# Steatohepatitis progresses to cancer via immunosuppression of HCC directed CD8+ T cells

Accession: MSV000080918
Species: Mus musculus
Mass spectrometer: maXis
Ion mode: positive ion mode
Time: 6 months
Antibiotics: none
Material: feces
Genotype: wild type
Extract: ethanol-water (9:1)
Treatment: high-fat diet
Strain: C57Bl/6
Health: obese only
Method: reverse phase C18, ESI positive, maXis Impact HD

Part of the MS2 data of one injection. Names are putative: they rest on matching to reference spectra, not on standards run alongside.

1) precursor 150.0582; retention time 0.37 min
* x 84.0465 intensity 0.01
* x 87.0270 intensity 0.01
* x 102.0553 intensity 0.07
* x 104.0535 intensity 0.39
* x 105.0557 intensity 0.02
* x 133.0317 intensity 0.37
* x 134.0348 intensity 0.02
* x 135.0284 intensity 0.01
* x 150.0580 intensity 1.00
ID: The ion is C5H12NO2S+. Likely class: Carboxylic acids and derivatives. Confidence 1.00.
Peak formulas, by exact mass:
- 102.0553 = C4H8NO2+ (CH4S lost)
- 104.0535 = C4H10NS+ (CH2O2 lost)
- 133.0317 = C5H9O2S+ (NH3 lost)
- 150.0580 = precursor

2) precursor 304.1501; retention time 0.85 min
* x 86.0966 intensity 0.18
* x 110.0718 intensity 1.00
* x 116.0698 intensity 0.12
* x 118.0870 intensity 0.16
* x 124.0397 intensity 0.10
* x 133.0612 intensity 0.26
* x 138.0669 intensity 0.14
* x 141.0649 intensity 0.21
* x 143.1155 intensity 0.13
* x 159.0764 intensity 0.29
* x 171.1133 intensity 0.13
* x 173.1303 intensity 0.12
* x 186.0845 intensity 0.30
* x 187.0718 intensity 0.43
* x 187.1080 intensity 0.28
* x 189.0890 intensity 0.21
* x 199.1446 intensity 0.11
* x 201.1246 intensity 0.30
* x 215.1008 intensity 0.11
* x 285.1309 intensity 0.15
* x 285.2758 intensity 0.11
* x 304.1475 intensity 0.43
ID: C12H22N3O6+; most likely C12H21N3O6 as [M+H]+. No structure assigned. Confidence 0.94.
Peak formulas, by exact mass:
- 86.0966 = C5H12N+
- 110.0718 = C5H8N3+ (C7H14O6 lost)
- 116.0698 = C5H10NO2+ (C7H12N2O4 lost)
- 118.0870 = C5H12NO2+ (C7H10N2O4 lost)
- 124.0397 = C6H6NO2+ (C6H16N2O4 lost)
- 133.0612 = C4H9N2O3+ (C8H13NO3 lost)
- 138.0669 = C6H8N3O+ (C6H14O5 lost)
- 159.0764 = C6H11N2O3+ (C6H11NO3 lost)
- 171.1133 = C8H15N2O2+ (C4H7NO4 lost)
- 187.0718 = C7H11N2O4+ (C5H11NO2 lost)
- 187.1080 = C8H15N2O3+ (C4H7NO3 lost)
- 189.0890 = C10H11N3O+•
- 199.1446 = C10H19N2O2+ (C2H3NO4 lost)
- 201.1246 = C9H17N2O3+ (C3H5NO3 lost)
- 285.1309 = C12H19N3O5+•
- 304.1475 = precursor

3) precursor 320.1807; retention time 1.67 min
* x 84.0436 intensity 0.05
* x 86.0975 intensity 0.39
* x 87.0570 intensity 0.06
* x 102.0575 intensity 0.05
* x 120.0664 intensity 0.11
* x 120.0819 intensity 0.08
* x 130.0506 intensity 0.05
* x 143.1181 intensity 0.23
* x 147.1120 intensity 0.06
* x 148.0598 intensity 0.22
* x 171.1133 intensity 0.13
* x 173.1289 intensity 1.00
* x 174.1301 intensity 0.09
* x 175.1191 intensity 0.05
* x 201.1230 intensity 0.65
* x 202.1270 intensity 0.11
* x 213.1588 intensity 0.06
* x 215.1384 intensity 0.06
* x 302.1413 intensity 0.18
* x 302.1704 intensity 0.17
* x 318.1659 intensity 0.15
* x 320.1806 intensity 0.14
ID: C13H26N3O6+; most likely C13H25N3O6 as [M+H]+. No structure assigned. Confidence 0.98.
Peak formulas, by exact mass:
- 84.0436 = C4H6NO+
- 86.0975 = C5H12N+
- 120.0664 = C4H10NO3+
- 120.0819 = C8H10N+
- 130.0506 = C5H8NO3+ (C8H18N2O3 lost)
- 143.1181 = C7H15N2O+ (C6H11NO5 lost)
- 148.0598 = C5H10NO4+ (C8H16N2O2 lost)
- 171.1133 = C8H15N2O2+ (C5H11NO4 lost)
- 173.1289 = C8H17N2O2+ (C5H9NO4 lost)
- 201.1230 = C9H17N2O3+ (C4H9NO3 lost)
- 215.1384 = C10H19N2O3+ (C3H7NO3 lost)
- 302.1704 = C13H24N3O5+ (H2O lost)
- 320.1806 = precursor
Possible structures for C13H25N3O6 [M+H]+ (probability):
- 0.06 Ser-Leu-Thr, CC(C)CC(NC(=O)C(N)CO)C(=O)NC(C(=O)O)C(C)O
- 0.04 Leu-Ser-Thr, CC(C)CC(N)C(=O)NC(CO)C(=O)NC(C(=O)O)C(C)O
- 0.90 something else

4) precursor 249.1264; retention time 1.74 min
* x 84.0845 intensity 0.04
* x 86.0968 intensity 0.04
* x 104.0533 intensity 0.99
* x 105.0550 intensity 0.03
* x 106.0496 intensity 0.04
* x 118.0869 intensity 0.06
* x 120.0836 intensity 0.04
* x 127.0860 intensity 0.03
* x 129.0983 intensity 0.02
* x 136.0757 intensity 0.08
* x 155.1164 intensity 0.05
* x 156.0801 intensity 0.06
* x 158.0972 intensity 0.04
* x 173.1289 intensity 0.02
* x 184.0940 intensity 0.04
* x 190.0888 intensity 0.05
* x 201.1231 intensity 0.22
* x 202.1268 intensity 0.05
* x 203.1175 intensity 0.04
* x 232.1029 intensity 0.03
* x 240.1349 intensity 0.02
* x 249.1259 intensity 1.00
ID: Formula C10H20N2O3S, ion [M+H]+. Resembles met-val (C(=O)(NC(C(=O)O)C(C)C)C(N)CCSC) but not peak for peak; possibly an isomer. Class: Carboxylic acids and derivatives.
Peak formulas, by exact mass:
- 86.0968 = C5H12N+ (C5H9NO3S lost)
- 104.0533 = C4H10NS+ (C6H11NO3 lost)
- 118.0869 = C5H12NO2+ (C5H9NOS lost)
- 120.0836 = C5H14NS+ (C5H7NO3 lost)
- 127.0860 = C6H11N2O+ (C4H10O2S lost)
- 136.0757 = C8H10NO+ (C2H11NO2S lost)
- 201.1231 = C9H17N2O3+ (CH4S lost)
- 249.1259 = precursor

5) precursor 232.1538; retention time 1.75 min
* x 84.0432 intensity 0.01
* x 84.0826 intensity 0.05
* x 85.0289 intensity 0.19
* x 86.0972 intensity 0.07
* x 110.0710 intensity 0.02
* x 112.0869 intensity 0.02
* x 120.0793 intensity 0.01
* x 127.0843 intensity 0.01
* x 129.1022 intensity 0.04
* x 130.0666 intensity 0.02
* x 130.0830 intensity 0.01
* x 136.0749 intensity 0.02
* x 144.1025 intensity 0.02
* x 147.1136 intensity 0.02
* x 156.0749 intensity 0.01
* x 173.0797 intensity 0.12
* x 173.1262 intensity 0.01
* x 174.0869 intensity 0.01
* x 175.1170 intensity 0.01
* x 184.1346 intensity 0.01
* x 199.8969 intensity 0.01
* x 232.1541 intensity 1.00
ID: acylcarnitine; CAR 4:0; C11H21NO4; [M+H]+.
Peak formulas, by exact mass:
- 85.0289 = C4H5O2+ (C7H17NO2 lost)
- 86.0972 = C5H12N+ (C6H10O4 lost)
- 136.0749 = C8H10NO+ (C3H12O3 lost)
- 144.1025 = C7H14NO2+ (C4H8O2 lost)
- 232.1541 = precursor
